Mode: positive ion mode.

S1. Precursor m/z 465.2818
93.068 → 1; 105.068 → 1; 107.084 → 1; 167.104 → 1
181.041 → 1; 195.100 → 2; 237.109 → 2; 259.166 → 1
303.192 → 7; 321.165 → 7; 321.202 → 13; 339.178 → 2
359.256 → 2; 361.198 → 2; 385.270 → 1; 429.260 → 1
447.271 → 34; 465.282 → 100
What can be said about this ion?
Ion C24H42NaO7+, likely [M+Na]+ of C24H42O7; structure open. Eluted at 9.6 min.
Peak formulas, by exact mass: m/z 195.100 C9H16NaO3+; m/z 237.109 C11H18NaO4+; m/z 303.192 C17H28NaO3+; m/z 339.178 C16H28NaO6+; m/z 359.256 C21H36NaO3+; m/z 361.198 C19H30NaO5+; m/z 447.271 C24H40NaO6+ (H2O lost); m/z 465.282 C24H42NaO7+ precursor

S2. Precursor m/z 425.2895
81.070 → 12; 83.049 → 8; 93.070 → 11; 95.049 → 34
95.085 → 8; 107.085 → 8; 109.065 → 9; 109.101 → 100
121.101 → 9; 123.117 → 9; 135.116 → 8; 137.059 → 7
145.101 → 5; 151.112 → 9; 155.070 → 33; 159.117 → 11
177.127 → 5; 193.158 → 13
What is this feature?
Ion formula C24H41O6+; adduct and structure open. Eluted at 9.6 min.
Peak formulas, by exact mass: m/z 81.070 C6H9+; m/z 83.049 C5H7O+; m/z 93.070 C7H9+; m/z 95.049 C6H7O+; m/z 95.085 C7H11+; m/z 107.085 C8H11+; m/z 109.065 C7H9O+; m/z 109.101 C8H13+; m/z 123.117 C9H15+; m/z 135.116 C10H15+; m/z 137.059 C8H9O2+; m/z 151.112 C10H15O+; m/z 155.070 C8H11O3+; m/z 159.117 C12H15+; m/z 177.127 C12H17O+; m/z 193.158 C13H21O+

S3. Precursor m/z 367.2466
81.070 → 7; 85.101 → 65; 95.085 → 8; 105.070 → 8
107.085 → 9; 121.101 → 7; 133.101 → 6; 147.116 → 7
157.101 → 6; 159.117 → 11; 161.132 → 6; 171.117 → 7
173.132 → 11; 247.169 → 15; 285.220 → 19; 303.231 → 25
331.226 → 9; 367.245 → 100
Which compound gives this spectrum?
No annotation. Eluted at 9.6 min.

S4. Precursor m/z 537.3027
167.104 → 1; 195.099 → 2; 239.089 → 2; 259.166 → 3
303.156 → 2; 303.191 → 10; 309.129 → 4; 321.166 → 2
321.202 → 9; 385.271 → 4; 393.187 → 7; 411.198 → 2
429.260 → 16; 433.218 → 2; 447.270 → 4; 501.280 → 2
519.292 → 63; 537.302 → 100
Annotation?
Ion C27H46NaO9+, likely [M+Na]+ of C27H46O9; structure open. Eluted at 9.6 min.
Peak formulas, by exact mass: m/z 259.166 C15H24NaO2+; m/z 309.129 C14H22NaO6+; m/z 385.271 C23H38NaO3+; m/z 393.187 C19H30NaO7+; m/z 429.260 C24H38NaO5+; m/z 447.270 C24H40NaO6+ (C3H6O3 lost); m/z 519.292 C27H44NaO8+ (H2O lost); m/z 537.302 C27H46NaO9+ precursor

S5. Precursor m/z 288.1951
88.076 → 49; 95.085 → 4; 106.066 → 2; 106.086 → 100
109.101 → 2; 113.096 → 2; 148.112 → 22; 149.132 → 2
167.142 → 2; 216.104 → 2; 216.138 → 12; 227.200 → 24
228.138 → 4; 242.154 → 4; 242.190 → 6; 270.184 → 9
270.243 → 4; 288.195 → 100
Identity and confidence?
Ion formula C18H26NO2+; adduct and structure open. Eluted at 9.6 min.
Peak formulas, by exact mass: m/z 88.076 C4H10NO+; m/z 95.085 C7H11+; m/z 106.086 C4H12NO2+; m/z 148.112 C10H14N+; m/z 216.138 C14H18NO+ (C4H8O lost); m/z 228.138 C15H18NO+ (C3H8O lost); m/z 242.190 C17H24N+ (CH2O2 lost); m/z 270.184 C18H24NO+ (H2O lost); m/z 288.195 C18H26NO2+ precursor

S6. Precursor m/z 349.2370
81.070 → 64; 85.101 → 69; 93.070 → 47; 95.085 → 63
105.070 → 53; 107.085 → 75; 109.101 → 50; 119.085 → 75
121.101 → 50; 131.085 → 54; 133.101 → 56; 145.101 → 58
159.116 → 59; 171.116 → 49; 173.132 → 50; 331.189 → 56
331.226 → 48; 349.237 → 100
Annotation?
Ion formula C21H33O4+; adduct and structure open. Eluted at 9.7 min.
Peak formulas, by exact mass: m/z 81.070 C6H9+; m/z 85.101 C6H13+; m/z 93.070 C7H9+; m/z 95.085 C7H11+; m/z 105.070 C8H9+; m/z 107.085 C8H11+; m/z 109.101 C8H13+; m/z 119.085 C9H11+; m/z 131.085 C10H11+; m/z 159.116 C12H15+; m/z 171.116 C13H15+; m/z 173.132 C13H17+; m/z 331.226 C21H31O3+ (H2O lost); m/z 349.237 C21H33O4+ precursor

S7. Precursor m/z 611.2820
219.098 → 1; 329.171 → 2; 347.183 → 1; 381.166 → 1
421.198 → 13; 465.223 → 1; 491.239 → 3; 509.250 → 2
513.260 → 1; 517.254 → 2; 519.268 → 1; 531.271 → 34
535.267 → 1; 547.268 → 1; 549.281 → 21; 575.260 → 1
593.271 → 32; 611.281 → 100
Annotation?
Ion C32H44NaO10+, likely [M+Na]+ of C32H44O10; structure open. Likely class: Macrolides and analogues. Eluted at 9.7 min.
Peak formulas, by exact mass: m/z 329.171 C18H26NaO4+; m/z 421.198 C24H30NaO5+; m/z 491.239 C28H36NaO6+; m/z 509.250 C28H38NaO7+; m/z 517.254 C30H38NaO6+ (C2H6O4 lost); m/z 531.271 C31H40NaO6+ (CH4O4 lost); m/z 549.281 C31H42NaO7+ (CH2O3 lost); m/z 593.271 C32H42NaO9+ (H2O lost); m/z 611.281 C32H44NaO10+ precursor

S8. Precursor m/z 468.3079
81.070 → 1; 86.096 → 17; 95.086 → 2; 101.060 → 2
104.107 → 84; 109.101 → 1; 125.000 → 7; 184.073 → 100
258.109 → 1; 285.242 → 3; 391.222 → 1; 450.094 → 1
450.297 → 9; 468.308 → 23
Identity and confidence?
LPC 14:0, C22H46NO7P, [M+H]+; lysophosphatidylcholine by its class-specific fragments. Eluted at 9.7 min.
Peak formulas, by exact mass: m/z 86.096 C5H12N+; m/z 104.107 C5H14NO+; m/z 125.000 C2H6O4P+; m/z 184.073 C5H15NO4P+; m/z 450.297 C22H45NO6P+ (H2O lost); m/z 468.308 C22H47NO7P+ precursor

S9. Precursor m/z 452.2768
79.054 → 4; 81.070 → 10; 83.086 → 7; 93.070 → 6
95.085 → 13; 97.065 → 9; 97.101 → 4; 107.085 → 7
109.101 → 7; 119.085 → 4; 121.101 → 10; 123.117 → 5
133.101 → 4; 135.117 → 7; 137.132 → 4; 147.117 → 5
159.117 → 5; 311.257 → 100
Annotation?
[M+H]+ of LPE 16:1, C21H42NO7P (rule-based lipid annotation). Double-bond position and branching are not determined. Eluted at 9.7 min.
Peak formulas, by exact mass: m/z 79.054 C6H7+; m/z 81.070 C6H9+; m/z 83.086 C6H11+; m/z 93.070 C7H9+; m/z 95.085 C7H11+; m/z 97.065 C6H9O+; m/z 107.085 C8H11+; m/z 109.101 C8H13+; m/z 123.117 C9H15+; m/z 135.117 C10H15+; m/z 147.117 C11H15+; m/z 159.117 C12H15+; m/z 311.257 C19H35O3+

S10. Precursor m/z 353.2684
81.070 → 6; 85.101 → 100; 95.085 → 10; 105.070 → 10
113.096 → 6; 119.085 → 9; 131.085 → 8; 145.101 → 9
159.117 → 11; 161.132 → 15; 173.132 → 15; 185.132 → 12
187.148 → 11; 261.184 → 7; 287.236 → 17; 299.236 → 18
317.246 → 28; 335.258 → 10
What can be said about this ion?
Ion C21H37O4+, likely [M+H]+ of C21H36O4; structure open. Eluted at 9.7 min.
Peak formulas, by exact mass: m/z 81.070 C6H9+; m/z 85.101 C6H13+; m/z 95.085 C7H11+; m/z 105.070 C8H9+; m/z 113.096 C7H13O+; m/z 119.085 C9H11+; m/z 131.085 C10H11+; m/z 159.117 C12H15+; m/z 161.132 C12H17+; m/z 173.132 C13H17+; m/z 185.132 C14H17+; m/z 187.148 C14H19+; m/z 287.236 C20H31O+ (CH6O3 lost); m/z 299.236 C21H31O+ (3 H2O lost); m/z 317.246 C21H33O2+ (2 H2O lost); m/z 335.258 C21H35O3+ (H2O lost)

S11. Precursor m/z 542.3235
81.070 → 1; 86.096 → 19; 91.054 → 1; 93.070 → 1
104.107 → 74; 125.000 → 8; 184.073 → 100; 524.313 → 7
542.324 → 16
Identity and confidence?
LPC 20:5, C28H48NO7P, [M+H]+; lysophosphatidylcholine by its class-specific fragments. Eluted at 9.8 min.
Peak formulas, by exact mass: m/z 86.096 C5H12N+; m/z 104.107 C5H14NO+; m/z 125.000 C2H6O4P+; m/z 184.073 C5H15NO4P+; m/z 524.313 C28H47NO6P+ (H2O lost); m/z 542.324 C28H49NO7P+ precursor

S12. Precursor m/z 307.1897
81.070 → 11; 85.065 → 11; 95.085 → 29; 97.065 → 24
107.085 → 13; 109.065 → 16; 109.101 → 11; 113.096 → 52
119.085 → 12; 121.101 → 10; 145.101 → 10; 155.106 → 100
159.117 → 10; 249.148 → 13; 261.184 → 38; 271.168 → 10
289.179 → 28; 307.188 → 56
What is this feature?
No annotation. Eluted at 9.8 min.

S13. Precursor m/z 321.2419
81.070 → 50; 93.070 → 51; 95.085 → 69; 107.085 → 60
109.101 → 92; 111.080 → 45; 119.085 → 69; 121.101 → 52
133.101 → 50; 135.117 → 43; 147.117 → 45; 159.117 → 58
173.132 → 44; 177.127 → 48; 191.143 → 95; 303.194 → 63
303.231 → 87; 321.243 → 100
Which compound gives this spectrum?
Ion formula C20H33O3+; adduct and structure open. Eluted at 9.9 min.
Peak formulas, by exact mass: m/z 81.070 C6H9+; m/z 93.070 C7H9+; m/z 95.085 C7H11+; m/z 107.085 C8H11+; m/z 109.101 C8H13+; m/z 111.080 C7H11O+; m/z 119.085 C9H11+; m/z 135.117 C10H15+; m/z 147.117 C11H15+; m/z 159.117 C12H15+; m/z 173.132 C13H17+; m/z 177.127 C12H17O+; m/z 191.143 C13H19O+; m/z 303.231 C20H31O2+ (H2O lost); m/z 321.243 C20H33O3+ precursor

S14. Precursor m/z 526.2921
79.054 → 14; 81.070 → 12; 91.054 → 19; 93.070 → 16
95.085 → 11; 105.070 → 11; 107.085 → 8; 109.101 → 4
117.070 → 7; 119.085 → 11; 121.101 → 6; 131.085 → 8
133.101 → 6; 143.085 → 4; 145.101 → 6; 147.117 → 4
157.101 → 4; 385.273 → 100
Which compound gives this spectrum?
LPE 22:6, C27H44NO7P, [M+H]+; lysophosphatidylethanolamine by its class-specific fragments. Eluted at 9.9 min.
Peak formulas, by exact mass: m/z 79.054 C6H7+; m/z 81.070 C6H9+; m/z 91.054 C7H7+; m/z 93.070 C7H9+; m/z 95.085 C7H11+; m/z 105.070 C8H9+; m/z 107.085 C8H11+; m/z 117.070 C9H9+; m/z 119.085 C9H11+; m/z 131.085 C10H11+; m/z 147.117 C11H15+; m/z 385.273 C25H37O3+

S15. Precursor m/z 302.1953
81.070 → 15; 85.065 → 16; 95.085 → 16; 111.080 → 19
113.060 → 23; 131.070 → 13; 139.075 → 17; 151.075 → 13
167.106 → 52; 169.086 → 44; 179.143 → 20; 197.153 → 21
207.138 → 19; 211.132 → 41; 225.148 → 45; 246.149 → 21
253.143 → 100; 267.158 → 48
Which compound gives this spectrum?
Ion C15H28NO5+, likely [M+NH4]+ of C15H24O5; structure open. Eluted at 10.0 min.
Peak formulas, by exact mass: m/z 81.070 C6H9+; m/z 85.065 C5H9O+; m/z 95.085 C7H11+; m/z 111.080 C7H11O+; m/z 113.060 C6H9O2+; m/z 131.070 C6H11O3+; m/z 139.075 C8H11O2+; m/z 151.075 C9H11O2+; m/z 167.106 C10H15O2+; m/z 169.086 C9H13O3+; m/z 179.143 C12H19O+; m/z 197.153 C12H21O2+; m/z 207.138 C13H19O2+ (C2H9NO3 lost); m/z 211.132 C12H19O3+ (C3H9NO2 lost); m/z 225.148 C13H21O3+ (C2H7NO2 lost); m/z 253.143 C14H21O4+ (CH7NO lost); m/z 267.158 C15H23O4+ (H2O + NH3 lost)

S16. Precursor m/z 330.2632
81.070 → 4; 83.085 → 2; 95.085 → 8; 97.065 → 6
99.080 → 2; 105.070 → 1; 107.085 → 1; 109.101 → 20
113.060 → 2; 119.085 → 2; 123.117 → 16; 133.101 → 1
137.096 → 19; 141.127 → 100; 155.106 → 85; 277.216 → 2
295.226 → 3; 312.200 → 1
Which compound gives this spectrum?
Ion formula C18H36NO4+; adduct and structure open. Likely class: Fatty Acyls. Eluted at 10.0 min.
Peak formulas, by exact mass: m/z 81.070 C6H9+; m/z 95.085 C7H11+; m/z 97.065 C6H9O+; m/z 109.101 C8H13+; m/z 123.117 C9H15+; m/z 137.096 C9H13O+; m/z 141.127 C9H17O+; m/z 155.106 C9H15O2+

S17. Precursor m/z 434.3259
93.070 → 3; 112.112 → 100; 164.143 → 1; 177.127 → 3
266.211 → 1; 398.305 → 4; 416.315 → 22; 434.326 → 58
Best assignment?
Ion formula C26H44NO4+; adduct and structure open. Likely class: Steroids and steroid derivatives. Eluted at 10.0 min.
Peak formulas, by exact mass: m/z 112.112 C7H14N+; m/z 416.315 C26H42NO3+ (H2O lost); m/z 434.326 C26H44NO4+ precursor

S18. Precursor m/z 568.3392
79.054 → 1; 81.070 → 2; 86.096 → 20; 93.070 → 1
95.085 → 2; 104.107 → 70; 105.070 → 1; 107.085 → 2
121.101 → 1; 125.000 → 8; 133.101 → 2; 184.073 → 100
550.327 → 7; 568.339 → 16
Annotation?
Lipid: LPC 22:6 (C30H50NO7P, [M+H]+). The chain is known only by its carbons and double bonds. Eluted at 10.0 min.
Peak formulas, by exact mass: m/z 86.096 C5H12N+; m/z 104.107 C5H14NO+; m/z 125.000 C2H6O4P+; m/z 184.073 C5H15NO4P+; m/z 550.327 C30H49NO6P+ (H2O lost); m/z 568.339 C30H51NO7P+ precursor

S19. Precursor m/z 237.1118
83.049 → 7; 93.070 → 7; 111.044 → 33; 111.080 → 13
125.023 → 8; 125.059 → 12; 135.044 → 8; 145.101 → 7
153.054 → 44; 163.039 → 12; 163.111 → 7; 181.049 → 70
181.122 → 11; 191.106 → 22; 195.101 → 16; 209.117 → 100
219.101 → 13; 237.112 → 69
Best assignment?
Ion formula C13H17O4+; adduct and structure open. Eluted at 10.0 min.
Peak formulas, by exact mass: m/z 83.049 C5H7O+; m/z 93.070 C7H9+; m/z 111.044 C6H7O2+; m/z 111.080 C7H11O+; m/z 125.023 C6H5O3+; m/z 125.059 C7H9O2+; m/z 135.044 C8H7O2+; m/z 153.054 C8H9O3+ (C5H8O lost); m/z 163.039 C9H7O3+ (C4H10O lost); m/z 163.111 C11H15O+ (C2H2O3 lost); m/z 181.049 C9H9O4+ (C4H8 lost); m/z 181.122 C11H17O2+ (C2O2 lost); m/z 191.106 C12H15O2+ (CH2O2 lost); m/z 195.101 C11H15O3+ (C2H2O lost); m/z 209.117 C12H17O3+ (CO lost); m/z 219.101 C13H15O3+ (H2O lost); m/z 237.112 C13H17O4+ precursor

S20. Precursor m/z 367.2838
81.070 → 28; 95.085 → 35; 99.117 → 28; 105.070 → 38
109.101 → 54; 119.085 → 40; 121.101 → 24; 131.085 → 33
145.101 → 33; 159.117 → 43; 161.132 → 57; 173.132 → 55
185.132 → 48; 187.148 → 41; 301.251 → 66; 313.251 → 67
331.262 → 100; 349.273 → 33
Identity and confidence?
Ion formula C22H39O4+; adduct and structure open. Eluted at 10.1 min.
Peak formulas, by exact mass: m/z 81.070 C6H9+; m/z 95.085 C7H11+; m/z 99.117 C7H15+; m/z 105.070 C8H9+; m/z 109.101 C8H13+; m/z 119.085 C9H11+; m/z 131.085 C10H11+; m/z 159.117 C12H15+; m/z 161.132 C12H17+; m/z 173.132 C13H17+; m/z 185.132 C14H17+; m/z 187.148 C14H19+; m/z 301.251 C21H33O+ (CH6O3 lost); m/z 313.251 C22H33O+ (3 H2O lost); m/z 331.262 C22H35O2+ (2 H2O lost); m/z 349.273 C22H37O3+ (H2O lost)
